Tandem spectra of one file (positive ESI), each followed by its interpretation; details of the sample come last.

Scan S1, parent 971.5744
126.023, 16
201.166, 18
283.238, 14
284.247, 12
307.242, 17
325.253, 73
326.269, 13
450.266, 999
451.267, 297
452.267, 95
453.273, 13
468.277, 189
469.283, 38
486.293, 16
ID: Composition C50H87N2O12S2+; not identified further. Likely class: Steroids and steroid derivatives. Estimated probability 0.91. It comes off at 256 s.
Possible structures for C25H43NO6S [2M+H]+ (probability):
CC(CC(=O)NCCS(=O)(=O)O)C1CCC2C3C(O)CC4CC(O)CCC4(C)C3CCC12C, p=0.30
CC(CC(=O)NCCS(=O)(=O)O)C1CCC2C1C(C)CC1C2C(O)CC2CC(O)CCC21C, p=0.09
other, p=0.61

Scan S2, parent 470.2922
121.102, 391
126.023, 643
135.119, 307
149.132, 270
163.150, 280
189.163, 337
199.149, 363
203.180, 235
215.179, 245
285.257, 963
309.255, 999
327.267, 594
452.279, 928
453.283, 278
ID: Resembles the [M+H-H2O]+ spectrum of a known compound (CC(CC(=O)NCCS(=O)(=O)O)C1CCC2C3C(O)CC4CC(O)CCC4(C)C3CCC12C, m/z 468.2778); the precursor differs by +H2. 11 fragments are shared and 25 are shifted. That gives C25H44NO5S+. Suggests two more hydrogens (a reduced form). Treat the relationship as a lead only. It comes off at 293 s.
Peak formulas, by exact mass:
121.102: C9H13+
126.023: C2H8NO3S+
149.132: C11H17+
189.163: C14H21+
199.149: C15H19+
203.180: C15H23+
215.179: C16H23+
285.257: C21H33+
309.255: C23H33+
327.267: C23H35O+
452.279: C25H42NO4S+

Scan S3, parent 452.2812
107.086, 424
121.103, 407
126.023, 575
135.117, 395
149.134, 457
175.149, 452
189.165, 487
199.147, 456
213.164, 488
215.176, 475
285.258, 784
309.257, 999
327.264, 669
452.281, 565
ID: Composition C25H42NO4S+; not identified further. Likely class: Steroids and steroid derivatives. Estimated probability 0.99. Possibly an in-source product of S2. It comes off at 293 s.
Peak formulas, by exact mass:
107.086: C8H11+
126.023: C2H8NO3S+
135.117: C10H15+
149.134: C11H17+
175.149: C13H19+
189.165: C14H21+
199.147: C15H19+
213.164: C16H21+
285.258: C21H33+
309.257: C23H33+
452.281: precursor

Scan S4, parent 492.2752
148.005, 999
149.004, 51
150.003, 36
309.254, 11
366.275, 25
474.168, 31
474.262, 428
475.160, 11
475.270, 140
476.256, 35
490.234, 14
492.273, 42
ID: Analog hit: a known compound | CC(CCC(=O)NCCS(=O)(=O)O)C1CCC2C3CCC4CCCCC4(C)C3CC(O)C12C | [M+Na]+ | delta -14.0157 | -CH2. (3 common, 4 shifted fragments) Formula C25H43NO5S, [M+Na]+. Likely change: one CH2 fewer (demethylated form or lower homolog). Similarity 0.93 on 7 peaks. It comes off at 294 s.
Peak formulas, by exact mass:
474.262: C25H41NNaO4S+
492.273: precursor

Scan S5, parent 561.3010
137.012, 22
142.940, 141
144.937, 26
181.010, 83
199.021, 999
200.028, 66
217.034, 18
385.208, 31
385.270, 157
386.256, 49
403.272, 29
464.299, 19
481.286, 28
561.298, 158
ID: Likely formula C29H46O9 ([M+Na]+, ion C29H46NaO9+). Likely class: Steroids and steroid derivatives. Estimated probability 0.95. It comes off at 311 s.
Peak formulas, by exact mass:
181.010: C6H6NaO5+
199.021: C6H8NaO6+
385.270: C23H38NaO3+
561.298: precursor
Possible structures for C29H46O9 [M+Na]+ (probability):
CC(CC(=O)O)C1CCC2C3CCC4CC(OC5OC(C(=O)O)C(O)C(O)C5O)CCC4(C)C3CCC12C (in silico), p=0.14
CC(CC(=O)OC1OC(C(=O)O)C(O)C(O)C1O)C1CCC2C3CCC4CC(O)CCC4(C)C3CCC12C (in silico), p=0.04
other, p=0.82

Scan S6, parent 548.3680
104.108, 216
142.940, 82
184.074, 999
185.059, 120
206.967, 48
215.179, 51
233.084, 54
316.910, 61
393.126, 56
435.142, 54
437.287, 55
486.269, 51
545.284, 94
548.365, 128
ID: lysophosphatidylcholine; LPC 20:2; C28H54NO7P; [M+H]+. Double-bond position and branching are not determined. It comes off at 372 s.
Peak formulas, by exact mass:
104.108: C5H14NO+
206.967: C5H4O7P+
215.179: C16H23+
548.365: precursor

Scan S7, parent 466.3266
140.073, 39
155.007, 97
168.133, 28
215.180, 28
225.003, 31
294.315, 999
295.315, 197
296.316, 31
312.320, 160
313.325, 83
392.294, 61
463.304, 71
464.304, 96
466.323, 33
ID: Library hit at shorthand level: LPE O-18:1 | C23H48NO6P | [M+H]+. Double-bond position and branching are not determined. Class: ether lysophosphatidylethanolamine. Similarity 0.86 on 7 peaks. It comes off at 391 s.
Peak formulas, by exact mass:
294.315: C20H40N+
392.294: C20H43NO4P+
466.323: precursor

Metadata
Source given for the study: animalia
Acquired on: maXis
Preparation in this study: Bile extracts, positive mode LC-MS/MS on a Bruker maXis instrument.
Material: bile
Method: positive mode LC-MS/MS, maXis
Study: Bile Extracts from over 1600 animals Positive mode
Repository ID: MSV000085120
